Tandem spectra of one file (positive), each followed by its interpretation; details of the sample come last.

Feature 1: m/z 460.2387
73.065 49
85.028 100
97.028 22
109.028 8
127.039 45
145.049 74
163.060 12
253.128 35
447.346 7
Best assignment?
Likely formula C18H34O12 ([M+NH4]+, ion C18H38NO12+). Observed at 5.5 min.
Peak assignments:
- 73.065: C4H9O+
- 85.028: C4H5O2+
- 97.028: C5H5O2+
- 109.028: C6H5O2+
- 127.039: C6H7O3+
- 145.049: C6H9O4+
- 163.060: C6H11O5+
- 253.128: C10H21O7+

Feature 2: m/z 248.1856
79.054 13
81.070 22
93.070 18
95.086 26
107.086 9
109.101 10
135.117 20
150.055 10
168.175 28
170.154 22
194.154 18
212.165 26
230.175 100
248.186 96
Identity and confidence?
Likely formula C12H25NO4 ([M+H]+, ion C12H26NO4+). Observed at 7.4 min.
Peak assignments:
- 79.054: C6H7+
- 81.070: C6H9+
- 93.070: C7H9+
- 95.086: C7H11+
- 107.086: C8H11+
- 109.101: C8H13+
- 135.117: C10H15+
- 168.175: C11H22N+
- 170.154: C10H20NO+
- 194.154: C12H20NO+
- 212.165: C12H22NO2+
- 230.175: C12H24NO3+
- 248.186: C12H26NO4+ (precursor)

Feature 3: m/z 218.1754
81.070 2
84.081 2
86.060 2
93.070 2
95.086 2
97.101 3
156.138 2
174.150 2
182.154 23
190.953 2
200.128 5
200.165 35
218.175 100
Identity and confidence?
Likely formula C11H23NO3 ([M+H]+, ion C11H24NO3+). Observed at 7.7 min.
Peak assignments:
- 81.070: C6H9+
- 84.081: C5H10N+
- 86.060: C4H8NO+
- 93.070: C7H9+
- 95.086: C7H11+
- 97.101: C7H13+
- 156.138: C9H18NO+
- 174.150: C9H20NO2+
- 182.154: C11H20NO+
- 200.165: C11H22NO2+
- 218.175: C11H24NO3+ (precursor)
Candidates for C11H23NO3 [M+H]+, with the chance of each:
- 9-(2-hydroxyethylamino)nonanoic acid, O=C(O)CCCCCCCCNCCO (0.35)
- 8-(3-hydroxypropylamino)octanoic acid, O=C(O)CCCCCCCNCCCO (0.03)
- not listed (0.62)

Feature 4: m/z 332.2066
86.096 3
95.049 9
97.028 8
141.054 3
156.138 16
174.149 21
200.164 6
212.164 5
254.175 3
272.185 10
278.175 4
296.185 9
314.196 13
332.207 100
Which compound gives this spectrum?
Ion formula C16H30NO6+; adduct and structure open. Observed at 7.8 min.
Peak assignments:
- 86.096: C5H12N+
- 95.049: C6H7O+
- 97.028: C5H5O2+
- 141.054: C7H9O3+
- 156.138: C9H18NO+
- 174.149: C9H20NO2+
- 200.164: C11H22NO2+
- 212.164: C12H22NO2+
- 254.175: C14H24NO3+
- 272.185: C14H26NO4+
- 278.175: C16H24NO3+
- 296.185: C16H26NO4+
- 314.196: C16H28NO5+
- 332.207: C16H30NO6+ (precursor)

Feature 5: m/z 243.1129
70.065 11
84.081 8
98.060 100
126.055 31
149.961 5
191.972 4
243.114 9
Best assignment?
Likely formula C14H14N2O2 ([M+H]+, ion C14H15N2O2+). Observed at 7.8 min.
Peak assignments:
- 70.065: C4H8N+
- 84.081: C5H10N+
- 98.060: C5H8NO+
- 126.055: C6H8NO2+
- 243.114: C14H15N2O2+ (precursor)
Candidates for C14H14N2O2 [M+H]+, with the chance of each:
- N-(3-ethynylphenyl)-2-(2-oxopyrrolidin-1-yl)acetamide, C#Cc1cccc(NC(=O)CN2CCCC2=O)c1 (0.12)
- N-(2-ethynylphenyl)-2-(2-oxopyrrolidin-1-yl)acetamide, C#Cc1ccccc1NC(=O)CN1CCCC1=O (0.06)
- not listed (0.82)

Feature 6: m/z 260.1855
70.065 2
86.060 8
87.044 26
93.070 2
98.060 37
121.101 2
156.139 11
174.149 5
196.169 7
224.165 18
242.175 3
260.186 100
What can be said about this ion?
Ion formula C13H26NO4+; adduct and structure open. Likely class: Carboxylic acids and derivatives. Observed at 7.9 min.
Peak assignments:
- 70.065: C4H8N+
- 86.060: C4H8NO+
- 87.044: C4H7O2+
- 93.070: C7H9+
- 98.060: C5H8NO+
- 121.101: C9H13+
- 156.139: C9H18NO+
- 174.149: C9H20NO2+
- 196.169: C12H22NO+
- 224.165: C13H22NO2+
- 242.175: C13H24NO3+
- 260.186: C13H26NO4+ (precursor)

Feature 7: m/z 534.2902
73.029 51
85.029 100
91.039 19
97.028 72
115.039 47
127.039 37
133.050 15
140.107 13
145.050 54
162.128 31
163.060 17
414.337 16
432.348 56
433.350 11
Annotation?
Ion formula C25H44NO11+; adduct and structure open. Observed at 8.3 min.
Peak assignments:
- 73.029: C3H5O2+
- 85.029: C4H5O2+
- 91.039: C3H7O3+
- 97.028: C5H5O2+
- 115.039: C5H7O3+
- 127.039: C6H7O3+
- 133.050: C5H9O4+
- 145.050: C6H9O4+
- 162.128: C11H16N+
- 163.060: C6H11O5+

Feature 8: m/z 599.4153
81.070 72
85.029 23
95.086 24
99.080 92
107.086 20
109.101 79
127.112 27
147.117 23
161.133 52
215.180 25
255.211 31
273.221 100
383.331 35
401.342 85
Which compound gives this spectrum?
Likely formula C33H58O9 ([M+H]+, ion C33H59O9+). Likely class: Steroids and steroid derivatives. Observed at 8.8 min.
Peak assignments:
- 81.070: C6H9+
- 85.029: C4H5O2+
- 95.086: C7H11+
- 99.080: C6H11O+
- 107.086: C8H11+
- 109.101: C8H13+
- 127.112: C8H15O+
- 147.117: C11H15+
- 161.133: C12H17+
- 215.180: C16H23+
- 255.211: C19H27+
- 273.221: C19H29O+
- 401.342: C27H45O2+
Candidates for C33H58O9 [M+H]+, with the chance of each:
- CC(CCC(O)C(C)C1C(O)CC2C3CCC4CC(O)CCC4(C)C3CCC21C)COC1OC(CO)C(O)C(O)C1O (in silico) (0.12)
- not listed (0.88)

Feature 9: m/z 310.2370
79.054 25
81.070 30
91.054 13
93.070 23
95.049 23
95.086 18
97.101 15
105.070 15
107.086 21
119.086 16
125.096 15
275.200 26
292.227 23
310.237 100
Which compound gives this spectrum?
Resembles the [M+H-H2O]+ spectrum of FA 18:2;O3 (m/z 311.2217); the precursor differs by +HN -O. Ion formula C18H32NO3+. Treat the relationship as a lead only. Observed at 8.9 min.
Peak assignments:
- 79.054: C6H7+
- 81.070: C6H9+
- 91.054: C7H7+
- 93.070: C7H9+
- 95.049: C6H7O+
- 95.086: C7H11+
- 97.101: C7H13+
- 105.070: C8H9+
- 107.086: C8H11+
- 119.086: C9H11+
- 125.096: C8H13O+
- 275.200: C18H27O2+
- 292.227: C18H30NO2+
- 310.237: C18H32NO3+ (precursor)

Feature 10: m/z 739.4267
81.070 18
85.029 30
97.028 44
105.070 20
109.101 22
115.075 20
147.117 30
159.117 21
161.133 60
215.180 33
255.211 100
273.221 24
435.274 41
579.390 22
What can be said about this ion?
Ion formula C39H63O13+; adduct and structure open. Likely class: Steroids and steroid derivatives. Observed at 9.0 min.
Peak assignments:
- 81.070: C6H9+
- 85.029: C4H5O2+
- 97.028: C5H5O2+
- 105.070: C8H9+
- 109.101: C8H13+
- 115.075: C6H11O2+
- 147.117: C11H15+
- 159.117: C12H15+
- 161.133: C12H17+
- 215.180: C16H23+
- 255.211: C19H27+
- 273.221: C19H29O+
- 435.274: C25H39O6+
- 579.390: C33H55O8+

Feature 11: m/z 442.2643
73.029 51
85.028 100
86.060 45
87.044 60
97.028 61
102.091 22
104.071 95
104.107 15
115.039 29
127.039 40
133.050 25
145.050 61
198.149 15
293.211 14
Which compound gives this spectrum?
Ion formula C19H40NO10+; adduct and structure open. Likely class: Fatty Acyls. Observed at 9.1 min.
Peak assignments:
- 73.029: C3H5O2+
- 85.028: C4H5O2+
- 87.044: C4H7O2+
- 97.028: C5H5O2+
- 115.039: C5H7O3+
- 127.039: C6H7O3+
- 133.050: C5H9O4+
- 145.050: C6H9O4+
- 198.149: C11H20NO2+
- 293.211: C18H29O3+

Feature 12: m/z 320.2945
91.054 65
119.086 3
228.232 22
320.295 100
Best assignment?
Likely formula C21H38NO ([M]+, ion C21H38NO+). Likely class: Benzene and substituted derivatives. Observed at 9.1 min.
Peak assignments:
- 91.054: C7H7+
- 119.086: C9H11+
- 228.232: C14H30NO+
- 320.295: C21H38NO+ (precursor)
Candidates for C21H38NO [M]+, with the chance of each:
- benzyl-(12-hydroxydodecyl)-dimethylazanium, C[N+](C)(CCCCCCCCCCCCO)Cc1ccccc1 (0.48)
- benzyl-(2-hydroxydodecyl)-dimethylazanium, CCCCCCCCCCC(O)C[N+](C)(C)Cc1ccccc1 (0.12)
- benzyl-(11-hydroxydodecyl)-dimethylazanium, CC(O)CCCCCCCCCC[N+](C)(C)Cc1ccccc1 (0.10)
- not listed (0.30)

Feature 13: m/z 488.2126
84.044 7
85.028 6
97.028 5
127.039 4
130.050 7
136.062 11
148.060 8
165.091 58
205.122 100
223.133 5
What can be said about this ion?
Likely formula C22H30O11 ([M+NH4]+, ion C22H34NO11+). Observed at 9.2 min.
Peak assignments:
- 85.028: C4H5O2+
- 97.028: C5H5O2+
- 127.039: C6H7O3+
- 165.091: C10H13O2+
- 205.122: C13H17O2+
- 223.133: C13H19O3+

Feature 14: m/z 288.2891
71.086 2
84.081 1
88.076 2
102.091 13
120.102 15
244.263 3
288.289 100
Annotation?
Likely formula C17H38NO2 ([M]+, ion C17H38NO2+). Likely class: Organonitrogen compounds. Observed at 9.4 min.
Peak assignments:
- 71.086: C5H11+
- 84.081: C5H10N+
- 88.076: C4H10NO+
- 102.091: C5H12NO+
- 120.102: C5H14NO2+
- 244.263: C15H34NO+
- 288.289: C17H38NO2+ (precursor)
Candidates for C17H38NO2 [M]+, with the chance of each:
- dodecyl-bis(2-hydroxyethyl)-methylazanium, CCCCCCCCCCCC[N+](C)(CCO)CCO (0.24)
- 2,3-dihydroxypropyl-dodecyl-dimethylazanium, CCCCCCCCCCCC[N+](C)(C)CC(O)CO (0.16)
- not listed (0.60)

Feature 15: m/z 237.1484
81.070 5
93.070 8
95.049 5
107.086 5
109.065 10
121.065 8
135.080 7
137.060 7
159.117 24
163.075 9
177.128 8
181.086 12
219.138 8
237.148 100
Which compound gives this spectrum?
Level 3: related to the [M+H-H2O]+ ion of 5-(6-Methyl-6-hydroxyheptyl)furan-2(5H)-one, CC(C)(O)CCCCCC1C=CC(=O)O1, with +C2H2O (+42.0106 Da). Ion formula C14H21O3+. The link is tentative. Observed at 9.9 min.
Peak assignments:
- 81.070: C6H9+
- 93.070: C7H9+
- 95.049: C6H7O+
- 107.086: C8H11+
- 109.065: C7H9O+
- 121.065: C8H9O+
- 135.080: C9H11O+
- 137.060: C8H9O2+
- 159.117: C12H15+
- 163.075: C10H11O2+
- 177.128: C12H17O+
- 181.086: C10H13O3+
- 219.138: C14H19O2+
- 237.148: C14H21O3+ (precursor)

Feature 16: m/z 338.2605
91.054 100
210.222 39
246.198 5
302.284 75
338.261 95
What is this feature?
Ion formula C21H37ClN+; adduct and structure open. Likely class: Benzene and substituted derivatives. Observed at 10.0 min.
Peak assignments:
- 91.054: C7H7+
- 210.222: C14H28N+
- 246.198: C14H29ClN+
- 302.284: C21H36N+
- 338.261: C21H37ClN+ (precursor)

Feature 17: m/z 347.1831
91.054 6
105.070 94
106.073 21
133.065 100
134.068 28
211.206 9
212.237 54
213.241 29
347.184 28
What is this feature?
Ion formula C18H28NaO5+; adduct and structure open. This ion alone may not settle the call. Observed at 10.1 min.
Peak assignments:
- 91.054: C7H7+
- 105.070: C8H9+
- 133.065: C9H9O+
- 211.206: C14H27O+
- 347.184: C18H28NaO5+ (precursor)

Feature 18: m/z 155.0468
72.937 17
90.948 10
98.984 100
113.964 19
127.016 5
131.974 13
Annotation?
[M+H]+ of C4H11O4P: Diethyl hydrogen phosphate, CCOP(=O)(O)OCC. Likely class: Organic phosphoric acids and derivatives. Observed at 10.3 min.
Peak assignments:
- 98.984: H4O4P+
- 127.016: C2H8O4P+
Candidates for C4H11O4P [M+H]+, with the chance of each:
- Diethyl hydrogen phosphate, CCOP(=O)(O)OCC (0.90)
- not listed (0.10)

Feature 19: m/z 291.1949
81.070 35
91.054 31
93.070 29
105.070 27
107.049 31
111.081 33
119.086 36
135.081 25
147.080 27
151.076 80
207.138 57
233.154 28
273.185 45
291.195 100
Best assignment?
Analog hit: Dihydroartemisinin | CC1CCC2C(C)C(O)OC3OC4(C)CCC1C32OO4 | [M+H-2H2O]+ | delta +42.0470 | +C3H6. That gives C18H27O3+. The scaffold is a hypothesis. Observed at 10.6 min.
Peak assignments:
- 81.070: C6H9+
- 91.054: C7H7+
- 93.070: C7H9+
- 105.070: C8H9+
- 119.086: C9H11+
- 135.081: C9H11O+
- 147.080: C10H11O+
- 151.076: C9H11O2+
- 233.154: C15H21O2+
- 273.185: C18H25O2+
- 291.195: C18H27O3+ (precursor)

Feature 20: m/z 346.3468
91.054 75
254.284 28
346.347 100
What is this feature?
Ion formula C24H44N+; adduct and structure open. Likely class: Benzene and substituted derivatives. Observed at 11.1 min.
Peak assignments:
- 91.054: C7H7+
- 254.284: C17H36N+
- 346.347: C24H44N+ (precursor)
Candidates, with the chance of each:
- benzyl-dimethyl-pentadecylazanium, CCCCCCCCCCCCCCC[N+](C)(C)Cc1ccccc1 as [M]+ (0.39)
- N-benzylheptadecan-1-amine, CCCCCCCCCCCCCCCCCNCc1ccccc1 as [M+H]+ (0.10)
- N-benzyl-N-methylhexadecan-1-amine, CCCCCCCCCCCCCCCCN(C)Cc1ccccc1 as [M+H]+ (0.03)
- not listed (0.48)

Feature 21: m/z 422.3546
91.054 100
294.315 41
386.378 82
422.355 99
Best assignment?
Ion formula C27H49ClN+; adduct and structure open. Observed at 11.5 min.
Peak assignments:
- 91.054: C7H7+
- 294.315: C20H40N+
- 386.378: C27H48N+
- 422.355: C27H49ClN+ (precursor)

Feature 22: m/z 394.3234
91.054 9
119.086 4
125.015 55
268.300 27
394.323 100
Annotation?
Ion formula C25H45ClN+; adduct and structure open. Likely class: Benzene and substituted derivatives. Observed at 11.6 min.
Peak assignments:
- 91.054: C7H7+
- 119.086: C9H11+
- 125.015: C7H6Cl+
- 268.300: C18H38N+
- 394.323: C25H45ClN+ (precursor)

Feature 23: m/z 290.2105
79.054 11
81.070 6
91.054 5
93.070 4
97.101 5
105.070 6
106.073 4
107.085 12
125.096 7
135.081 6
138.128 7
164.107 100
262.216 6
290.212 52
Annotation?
Ion formula probably C18H28NO2+. Observed at 12.1 min.
Peak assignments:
- 79.054: C6H7+
- 81.070: C6H9+
- 91.054: C7H7+
- 93.070: C7H9+
- 97.101: C7H13+
- 105.070: C8H9+
- 107.085: C8H11+
- 125.096: C8H13O+
- 135.081: C9H11O+
- 138.128: C9H16N+
- 164.107: C10H14NO+
- 262.216: C17H28NO+
- 290.212: C18H28NO2+ (precursor)

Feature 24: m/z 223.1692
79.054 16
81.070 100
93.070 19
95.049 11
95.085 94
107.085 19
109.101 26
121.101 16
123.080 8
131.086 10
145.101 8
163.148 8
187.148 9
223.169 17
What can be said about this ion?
Level 3: related to FA 20:3, with -C6H12 (-84.0939 Da). So [M+H]+ of C14H22O2. Suggests C6H12 fewer (shorter chain). The link is tentative. Observed at 12.3 min.
Peak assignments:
- 79.054: C6H7+
- 81.070: C6H9+
- 93.070: C7H9+
- 95.049: C6H7O+
- 95.085: C7H11+
- 107.085: C8H11+
- 109.101: C8H13+
- 121.101: C9H13+
- 123.080: C8H11O+
- 145.101: C11H13+
- 163.148: C12H19+
- 187.148: C14H19+
- 223.169: C14H23O2+ (precursor)

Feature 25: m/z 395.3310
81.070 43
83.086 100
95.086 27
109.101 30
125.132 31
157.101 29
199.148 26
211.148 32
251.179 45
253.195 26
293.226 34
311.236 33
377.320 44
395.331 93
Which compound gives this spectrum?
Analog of Ergosterol (CC(C)C(C)C=CC(C)C1CCC2C3=CC=C4CC(O)CCC4(C)C3CCC21C); mass difference -2.0157, -H2. Formula C28H42O, [M+H]+. Most simply two fewer hydrogens (one more ring or double bond), position undetermined. The link is tentative. Observed at 12.4 min.
Peak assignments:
- 81.070: C6H9+
- 83.086: C6H11+
- 95.086: C7H11+
- 109.101: C8H13+
- 125.132: C9H17+
- 157.101: C12H13+
- 199.148: C15H19+
- 211.148: C16H19+
- 251.179: C19H23+
- 253.195: C19H25+
- 293.226: C22H29+
- 311.236: C22H31O+
- 377.320: C28H41+
- 395.331: C28H43O+ (precursor)

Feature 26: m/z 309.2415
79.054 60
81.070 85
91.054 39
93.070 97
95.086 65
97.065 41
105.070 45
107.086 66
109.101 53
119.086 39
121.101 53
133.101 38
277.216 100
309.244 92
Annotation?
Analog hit: FA 18:1;O2 | [M+H-H2O]+ | delta +12.0000 | +C. That gives C19H33O3+. The link is tentative. Observed at 12.6 min.
Peak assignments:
- 79.054: C6H7+
- 81.070: C6H9+
- 91.054: C7H7+
- 93.070: C7H9+
- 95.086: C7H11+
- 97.065: C6H9O+
- 105.070: C8H9+
- 107.086: C8H11+
- 109.101: C8H13+
- 119.086: C9H11+
- 121.101: C9H13+
- 133.101: C10H13+
- 309.244: C19H33O3+ (precursor)

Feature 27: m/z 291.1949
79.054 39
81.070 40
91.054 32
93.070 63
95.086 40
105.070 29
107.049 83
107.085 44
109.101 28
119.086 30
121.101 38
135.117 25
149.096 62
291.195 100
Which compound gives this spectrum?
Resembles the [M+H]+ spectrum of FA 18:4 (m/z 277.2162); the precursor differs by +O -H2. Formula C18H26O3, [M+H]+. Most simply CH2 oxidized to a carbonyl, position undetermined. The formula is firmer than the structure. Observed at 12.6 min.
Peak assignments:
- 79.054: C6H7+
- 81.070: C6H9+
- 91.054: C7H7+
- 93.070: C7H9+
- 95.086: C7H11+
- 105.070: C8H9+
- 107.049: C7H7O+
- 107.085: C8H11+
- 109.101: C8H13+
- 119.086: C9H11+
- 121.101: C9H13+
- 135.117: C10H15+
- 149.096: C10H13O+
- 291.195: C18H27O3+ (precursor)

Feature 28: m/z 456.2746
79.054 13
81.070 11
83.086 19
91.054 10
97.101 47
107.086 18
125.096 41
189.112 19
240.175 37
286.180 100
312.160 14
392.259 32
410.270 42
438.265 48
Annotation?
Ion formula C27H38NO5+; adduct and structure open. Observed at 12.9 min.
Peak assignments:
- 79.054: C6H7+
- 81.070: C6H9+
- 83.086: C6H11+
- 91.054: C7H7+
- 97.101: C7H13+
- 107.086: C8H11+
- 125.096: C8H13O+
- 189.112: C9H17O4+
- 240.175: C17H22N+
- 286.180: C18H24NO2+
- 312.160: C19H22NO3+
- 392.259: C26H34NO2+
- 410.270: C26H36NO3+
- 438.265: C27H36NO4+

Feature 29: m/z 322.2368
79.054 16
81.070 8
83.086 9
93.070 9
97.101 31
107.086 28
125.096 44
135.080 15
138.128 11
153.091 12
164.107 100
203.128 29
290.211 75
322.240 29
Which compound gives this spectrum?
Ion C19H32NO3+; neutral C19H31NO3, RDBE 5; structure open. Observed at 13.0 min.
Peak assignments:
- 79.054: C6H7+
- 81.070: C6H9+
- 83.086: C6H11+
- 93.070: C7H9+
- 97.101: C7H13+
- 107.086: C8H11+
- 125.096: C8H13O+
- 135.080: C9H11O+
- 138.128: C9H16N+
- 153.091: C9H13O2+
- 164.107: C10H14NO+
- 290.211: C18H28NO2+
- 322.240: C19H32NO3+ (precursor)

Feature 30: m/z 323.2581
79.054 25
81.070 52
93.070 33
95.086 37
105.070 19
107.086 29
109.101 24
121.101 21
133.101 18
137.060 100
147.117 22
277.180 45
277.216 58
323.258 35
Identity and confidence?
Ion formula C20H35O3+; adduct and structure open. Observed at 13.0 min.
Peak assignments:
- 79.054: C6H7+
- 81.070: C6H9+
- 93.070: C7H9+
- 95.086: C7H11+
- 105.070: C8H9+
- 107.086: C8H11+
- 109.101: C8H13+
- 121.101: C9H13+
- 133.101: C10H13+
- 137.060: C8H9O2+
- 147.117: C11H15+
- 277.216: C18H29O2+
- 323.258: C20H35O3+ (precursor)

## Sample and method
Organism: Solanum lycopersicum
Instrument: Q Exactive
Preparation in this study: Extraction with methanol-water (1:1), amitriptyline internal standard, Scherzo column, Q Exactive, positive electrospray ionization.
Time: 24h
Extract: methanol-water (1:1)
Material: Seedling
Method: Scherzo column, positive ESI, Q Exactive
Project: Tomato Endophyte Positive Mode
Repository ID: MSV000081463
